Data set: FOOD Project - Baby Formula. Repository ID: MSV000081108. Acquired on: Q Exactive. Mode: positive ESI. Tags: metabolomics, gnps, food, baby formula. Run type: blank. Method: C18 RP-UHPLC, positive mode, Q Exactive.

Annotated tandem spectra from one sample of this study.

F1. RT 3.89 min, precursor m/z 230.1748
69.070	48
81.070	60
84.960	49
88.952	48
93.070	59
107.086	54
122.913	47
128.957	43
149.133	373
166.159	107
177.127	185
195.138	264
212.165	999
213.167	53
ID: The ion is C12H24NO3+. Confidence 1.00.
Peak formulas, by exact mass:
69.070 C5H9+
81.070 C6H9+
93.070 C7H9+
107.086 C8H11+
149.133 C11H17+ loss of CH7NO3
166.159 C11H20N+ loss of CH2O2 + H2O
177.127 C12H17O+ loss of 2 H2O + NH3
195.138 C12H19O2+ loss of H2O + NH3
212.165 C12H22NO2+ loss of H2O

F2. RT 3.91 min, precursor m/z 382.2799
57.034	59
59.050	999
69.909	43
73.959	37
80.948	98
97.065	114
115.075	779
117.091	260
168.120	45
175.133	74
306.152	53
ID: Ion C18H40NO7+, likely [M+NH4]+ of C18H36O7; structure open. Class: Organooxygen compounds. Confidence 0.98.
Peak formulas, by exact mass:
57.034 C3H5O+
59.050 C3H7O+
97.065 C6H9O+
115.075 C6H11O2+
117.091 C6H13O2+
175.133 C9H19O3+

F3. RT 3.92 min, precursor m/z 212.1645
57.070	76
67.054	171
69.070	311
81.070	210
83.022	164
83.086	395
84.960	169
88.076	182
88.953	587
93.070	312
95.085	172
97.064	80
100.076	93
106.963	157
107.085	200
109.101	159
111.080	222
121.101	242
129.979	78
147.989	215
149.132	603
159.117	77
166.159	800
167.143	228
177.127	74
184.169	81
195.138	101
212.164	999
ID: The ion is C12H22NO2+. Confidence 1.00.
Peak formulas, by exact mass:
57.070 C4H9+
67.054 C5H7+
69.070 C5H9+
81.070 C6H9+
83.086 C6H11+
88.076 C4H10NO+
93.070 C7H9+
95.085 C7H11+
97.064 C6H9O+
100.076 C5H10NO+
107.085 C8H11+
109.101 C8H13+
111.080 C7H11O+
121.101 C9H13+ loss of C3H9NO2
149.132 C11H17+ loss of CH5NO2
159.117 C12H15+ loss of 2 H2O + NH3
166.159 C11H20N+ loss of CH2O2
167.143 C11H19O+ loss of CH3NO
177.127 C12H17O+ loss of H2O + NH3
184.169 C11H22NO+ loss of CO
195.138 C12H19O2+ loss of NH3
212.164 C12H22NO2+ precursor
Structure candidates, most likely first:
azacyclotridecane-2,13-dione, O=C1CCCCCCCCCCC(=O)N1 as [M+H]+ (0.16)
12-amino-12-oxododecanoic acid, NC(=O)CCCCCCCCCCC(=O)O as [M+H-H2O]+ (in silico) (0.09)
other (0.75)

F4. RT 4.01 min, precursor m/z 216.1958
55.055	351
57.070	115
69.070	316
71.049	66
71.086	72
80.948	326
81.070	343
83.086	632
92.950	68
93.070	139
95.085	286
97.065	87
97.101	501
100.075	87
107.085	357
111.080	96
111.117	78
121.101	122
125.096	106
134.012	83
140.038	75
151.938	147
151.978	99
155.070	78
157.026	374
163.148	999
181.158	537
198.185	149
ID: The ion is C12H26NO2+. Confidence 1.00.
Peak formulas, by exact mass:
55.055 C4H7+
57.070 C4H9+
69.070 C5H9+
71.049 C4H7O+
71.086 C5H11+
81.070 C6H9+
83.086 C6H11+
93.070 C7H9+
95.085 C7H11+
97.065 C6H9O+
97.101 C7H13+
100.075 C5H10NO+
107.085 C8H11+
111.080 C7H11O+
111.117 C8H15+
121.101 C9H13+ loss of C3H13NO2
163.148 C12H19+ loss of 2 H2O + NH3
181.158 C12H21O+ loss of H2O + NH3
198.185 C12H24NO+ loss of H2O
Structure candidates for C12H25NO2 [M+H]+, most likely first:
12-hydroxydodecanamide, NC(=O)CCCCCCCCCCCO (0.15)
3-hydroxydodecanamide, CCCCCCCCCC(O)CC(N)=O (0.07)
other (0.78)

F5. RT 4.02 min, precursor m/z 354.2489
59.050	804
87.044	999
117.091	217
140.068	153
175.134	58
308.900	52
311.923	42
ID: Ion C16H36NO7+, likely [M+NH4]+ of C16H32O7; structure open. Confidence 0.96.
Peak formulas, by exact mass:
59.050 C3H7O+
87.044 C4H7O2+
117.091 C6H13O2+
175.134 C9H19O3+
Structure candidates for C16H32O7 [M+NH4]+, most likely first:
CC(O)COC(C)COC(C)COC(C)COC(C)COC=O (in silico) (0.11)
CC(COC(C)COC(C)COC(C)COC(C)CO)OC=O (in silico) (0.05)
other (0.84)

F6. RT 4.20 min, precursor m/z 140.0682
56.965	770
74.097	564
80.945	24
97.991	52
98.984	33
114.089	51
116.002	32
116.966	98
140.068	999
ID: No confident match or formula.

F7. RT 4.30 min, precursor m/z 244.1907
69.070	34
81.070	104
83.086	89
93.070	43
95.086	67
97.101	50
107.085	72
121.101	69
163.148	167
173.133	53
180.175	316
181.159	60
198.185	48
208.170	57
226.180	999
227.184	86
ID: Ion C13H26NO3+, likely [M+H]+ of C13H25NO3; structure open. Class: Fatty Acyls. Confidence 0.99.
Peak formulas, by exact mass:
81.070 C6H9+
83.086 C6H11+
93.070 C7H9+
95.086 C7H11+
97.101 C7H13+
107.085 C8H11+
121.101 C9H13+
163.148 C12H19+ loss of CH7NO3
173.133 C13H17+ loss of H9NO3
180.175 C12H22N+ loss of CH2O2 + H2O
181.159 C12H21O+ loss of CH5NO2
198.185 C12H24NO+ loss of CH2O2
208.170 C13H22NO+ loss of 2 H2O
226.180 C13H24NO2+ loss of H2O
Structure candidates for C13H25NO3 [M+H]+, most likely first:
13-amino-13-oxotridecanoic acid, NC(=O)CCCCCCCCCCCC(=O)O (in silico) (0.21)
other (0.79)

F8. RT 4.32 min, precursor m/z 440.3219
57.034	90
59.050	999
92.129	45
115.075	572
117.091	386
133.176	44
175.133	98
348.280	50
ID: Ion C21H46NO8+, likely [M+NH4]+ of C21H42O8; structure open. Class: Organooxygen compounds. Confidence 0.98.
Peak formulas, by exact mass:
57.034 C3H5O+
59.050 C3H7O+
115.075 C6H11O2+
117.091 C6H13O2+
175.133 C9H19O3+
Structure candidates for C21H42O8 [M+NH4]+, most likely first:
CC(O)COC(C)COC(C)COC(C)COC(C)COC(C)COCC1CO1 (in silico) (0.10)
CC(=O)COC(C)COC(C)COC(C)COC(C)COC(C)COC(C)CO (in silico) (0.03)
other (0.87)

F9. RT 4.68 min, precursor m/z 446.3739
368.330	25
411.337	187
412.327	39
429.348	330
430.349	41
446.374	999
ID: The ion is C27H48N3O2+. Confidence 0.99.
Peak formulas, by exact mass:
411.337 C27H43N2O+ loss of H2O + NH3
429.348 C27H45N2O2+ loss of NH3
446.374 C27H48N3O2+ precursor

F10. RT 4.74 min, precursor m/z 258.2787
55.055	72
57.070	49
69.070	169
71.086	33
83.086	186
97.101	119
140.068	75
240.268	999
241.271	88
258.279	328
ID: Ion C16H36NO+, likely [M+H]+ of C16H35NO; structure open. Confidence 0.99.
Peak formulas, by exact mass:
55.055 C4H7+
57.070 C4H9+
69.070 C5H9+
83.086 C6H11+
97.101 C7H13+
240.268 C16H34N+ loss of H2O
258.279 C16H36NO+ precursor
Structure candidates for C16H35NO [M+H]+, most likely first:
1-aminohexadecan-2-ol, CCCCCCCCCCCCCCC(O)CN (0.22)
CCCCCCCCCCCCC(O)CCCN (in silico) (0.03)
other (0.75)

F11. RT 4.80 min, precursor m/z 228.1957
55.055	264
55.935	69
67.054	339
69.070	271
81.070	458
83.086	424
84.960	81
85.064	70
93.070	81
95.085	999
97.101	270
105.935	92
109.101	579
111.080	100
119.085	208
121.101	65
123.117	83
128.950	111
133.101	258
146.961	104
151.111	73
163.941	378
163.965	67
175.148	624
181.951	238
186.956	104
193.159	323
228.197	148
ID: The ion is C13H26NO2+. Confidence 1.00.
Peak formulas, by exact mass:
55.055 C4H7+
67.054 C5H7+
69.070 C5H9+
81.070 C6H9+
83.086 C6H11+
85.064 C5H9O+
93.070 C7H9+
95.085 C7H11+
97.101 C7H13+
109.101 C8H13+
111.080 C7H11O+
119.085 C9H11+
121.101 C9H13+
123.117 C9H15+
133.101 C10H13+ loss of C3H13NO2
151.111 C10H15O+ loss of C3H11NO
175.148 C13H19+ loss of 2 H2O + NH3
193.159 C13H21O+ loss of H2O + NH3
228.197 C13H26NO2+ precursor

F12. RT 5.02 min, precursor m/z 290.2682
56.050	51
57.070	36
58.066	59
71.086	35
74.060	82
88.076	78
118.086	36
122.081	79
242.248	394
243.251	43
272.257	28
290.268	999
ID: Ion C16H36NO3+, likely [M+H]+ of C16H35NO3; structure open. Class: Organonitrogen compounds. Confidence 0.90.
Peak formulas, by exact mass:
56.050 C3H6N+
57.070 C4H9+
58.066 C3H8N+
71.086 C5H11+
74.060 C3H8NO+
88.076 C4H10NO+
118.086 C5H12NO2+
122.081 C4H12NO3+
242.248 C15H32NO+ loss of CH4O2
272.257 C16H34NO2+ loss of H2O
290.268 C16H36NO3+ precursor
Structure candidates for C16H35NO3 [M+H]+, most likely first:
N,N-bis(2-hydroxyethyl)dodecan-1-amine oxide, CCCCCCCCCCCC[N+]([O-])(CCO)CCO (0.49)
other (0.51)

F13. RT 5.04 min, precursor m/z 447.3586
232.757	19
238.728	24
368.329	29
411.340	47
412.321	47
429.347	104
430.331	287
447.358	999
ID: The ion is C27H47N2O3+. Class: Steroids and steroid derivatives. Confidence 1.00.
Peak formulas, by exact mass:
368.329 C26H42N+ loss of CH5NO3
411.340 C27H43N2O+ loss of 2 H2O
412.321 C27H42NO2+ loss of H2O + NH3
429.347 C27H45N2O2+ loss of H2O
430.331 C27H44NO3+ loss of NH3
447.358 C27H47N2O3+ precursor
Structure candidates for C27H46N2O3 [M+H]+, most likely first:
CC(CCC(=O)NCCCN)C1CCC2C3C(O)CC4CC(=O)CCC4(C)C3CCC12C (in silico) (0.08)
CC(CCC(=O)NCCCN)C1CCC2C3CCC4CC(=O)CCC4(C)C3CC(O)C12C (in silico) (0.04)
other (0.88)

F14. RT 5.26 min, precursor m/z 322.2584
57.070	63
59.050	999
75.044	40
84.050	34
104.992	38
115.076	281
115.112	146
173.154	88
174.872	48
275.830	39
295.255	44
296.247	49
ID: Ion C16H36NO5+, likely [M+NH4]+ of C16H32O5; structure open. Class: Organooxygen compounds. Confidence 0.96.
Peak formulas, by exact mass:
57.070 C4H9+
59.050 C3H7O+
115.076 C6H11O2+
115.112 C7H15O+
173.154 C10H21O2+

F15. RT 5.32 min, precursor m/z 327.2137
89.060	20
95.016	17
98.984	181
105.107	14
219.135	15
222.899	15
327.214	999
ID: Ion C16H32NaO5+, likely [M+Na]+ of C16H32O5; structure open. Class: Organooxygen compounds. This ion alone may not settle the call. Confidence 0.92.
Peak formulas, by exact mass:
89.060 C4H9O2+
327.214 C16H32NaO5+ precursor

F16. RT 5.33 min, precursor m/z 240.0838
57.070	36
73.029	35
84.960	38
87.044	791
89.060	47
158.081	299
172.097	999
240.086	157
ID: Unknown.

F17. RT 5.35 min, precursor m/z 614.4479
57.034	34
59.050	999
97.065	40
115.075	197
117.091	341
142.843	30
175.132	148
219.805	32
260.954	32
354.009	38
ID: Ion C30H64NO11+, likely [M+NH4]+ of C30H60O11; structure open. Class: Organooxygen compounds. Confidence 0.96.
Peak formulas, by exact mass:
59.050 C3H7O+
115.075 C6H11O2+
117.091 C6H13O2+
175.132 C9H19O3+
Structure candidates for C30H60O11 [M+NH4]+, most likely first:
CC(O)COC(C)COC(C)COC(C)COC(C)COC(C)COC(C)COC(C)COC(C)COCC1CO1 (in silico) (0.16)
CC(CO)OCC(C)OCC(C)OCC(C)OCC(C)OCC(C)OCC(C)OCC(C)OCC(C)OCC1CO1 (in silico) (0.06)
other (0.78)

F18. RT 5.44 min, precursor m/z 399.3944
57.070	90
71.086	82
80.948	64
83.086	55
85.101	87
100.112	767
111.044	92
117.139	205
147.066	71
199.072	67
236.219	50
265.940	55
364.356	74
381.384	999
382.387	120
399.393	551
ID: Ion C24H51N2O2+, likely [M+H]+ of C24H50N2O2; structure open. Class: Fatty Acyls. Confidence 0.99.
Peak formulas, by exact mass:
57.070 C4H9+
71.086 C5H11+
83.086 C6H11+
85.101 C6H13+
100.112 C6H14N+
111.044 C6H7O2+
117.139 C6H17N2+
364.356 C24H46NO+ loss of H2O + NH3
381.384 C24H49N2O+ loss of H2O
399.393 C24H51N2O2+ precursor
Structure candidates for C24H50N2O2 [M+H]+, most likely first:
N-(6-aminohexyl)-12-hydroxyoctadecanamide, CCCCCCC(O)CCCCCCCCCCC(=O)NCCCCCCN (0.30)
CCCCCCCCCCCCCCCC(O)CC(=O)NCCCCCCN (in silico) (0.04)
CCCCCCCCC(O)CCCCCCCCC(=O)NCCCCCCN (in silico) (0.03)
other (0.63)

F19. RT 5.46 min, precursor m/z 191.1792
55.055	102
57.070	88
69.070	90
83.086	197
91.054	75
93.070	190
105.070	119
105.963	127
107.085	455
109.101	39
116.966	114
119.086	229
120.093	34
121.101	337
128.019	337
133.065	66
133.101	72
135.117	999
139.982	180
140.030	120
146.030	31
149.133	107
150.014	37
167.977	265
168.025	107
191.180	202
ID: The ion is C14H23+. Possibly formed in the source. Confidence 1.00.
Peak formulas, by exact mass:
55.055 C4H7+
57.070 C4H9+
69.070 C5H9+
83.086 C6H11+
91.054 C7H7+
93.070 C7H9+ loss of C7H14
105.070 C8H9+ loss of C6H14
107.085 C8H11+ loss of C6H12
119.086 C9H11+ loss of C5H12
121.101 C9H13+ loss of C5H10
133.101 C10H13+ loss of C4H10
135.117 C10H15+ loss of C4H8
149.133 C11H17+ loss of C3H6
191.180 C14H23+ precursor

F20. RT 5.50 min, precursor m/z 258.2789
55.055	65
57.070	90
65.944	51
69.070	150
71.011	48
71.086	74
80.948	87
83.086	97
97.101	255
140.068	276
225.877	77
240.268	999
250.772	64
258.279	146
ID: Ion C16H36NO+, likely [M+H]+ of C16H35NO; structure open. Confidence 0.96.
Peak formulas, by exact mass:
55.055 C4H7+
57.070 C4H9+
69.070 C5H9+
71.086 C5H11+
83.086 C6H11+
97.101 C7H13+
240.268 C16H34N+ loss of H2O
258.279 C16H36NO+ precursor
Structure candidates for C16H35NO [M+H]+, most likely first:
1-aminohexadecan-2-ol, CCCCCCCCCCCCCCC(O)CN (0.13)
CCCCCCCCCCCCC(O)CCCN (in silico) (0.03)
other (0.84)

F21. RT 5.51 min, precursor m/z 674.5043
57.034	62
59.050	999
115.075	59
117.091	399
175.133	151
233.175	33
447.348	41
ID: C33H68O12, seen as [M+NH4]+; assigned to PPG (11), CC(O)COC(C)COC(C)COC(C)COC(C)COC(C)COC(C)COC(C)COC(C)COC(C)COC(C)CO. Class: Organooxygen compounds. Confidence 0.94.
Peak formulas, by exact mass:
57.034 C3H5O+
59.050 C3H7O+
115.075 C6H11O2+
117.091 C6H13O2+
175.133 C9H19O3+
Structure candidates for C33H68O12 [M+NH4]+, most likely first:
PPG (11), CC(O)COC(C)COC(C)COC(C)COC(C)COC(C)COC(C)COC(C)COC(C)COC(C)COC(C)CO (0.94)
other (0.06)

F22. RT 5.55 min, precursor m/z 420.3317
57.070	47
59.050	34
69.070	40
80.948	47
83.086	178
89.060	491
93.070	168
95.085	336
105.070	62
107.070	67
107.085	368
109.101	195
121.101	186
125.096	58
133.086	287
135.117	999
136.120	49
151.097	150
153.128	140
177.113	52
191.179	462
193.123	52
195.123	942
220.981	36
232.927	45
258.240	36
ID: Ion C22H46NO6+, likely [M+NH4]+ of C22H42O6; structure open. Confidence 0.90.
Peak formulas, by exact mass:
57.070 C4H9+
83.086 C6H11+
93.070 C7H9+
95.085 C7H11+
105.070 C8H9+
107.070 C4H11O3+
107.085 C8H11+
109.101 C8H13+
121.101 C9H13+
125.096 C8H13O+
135.117 C10H15+
151.097 C6H15O4+
153.128 C10H17O+
191.179 C14H23+
193.123 C12H17O2+
195.123 C8H19O5+
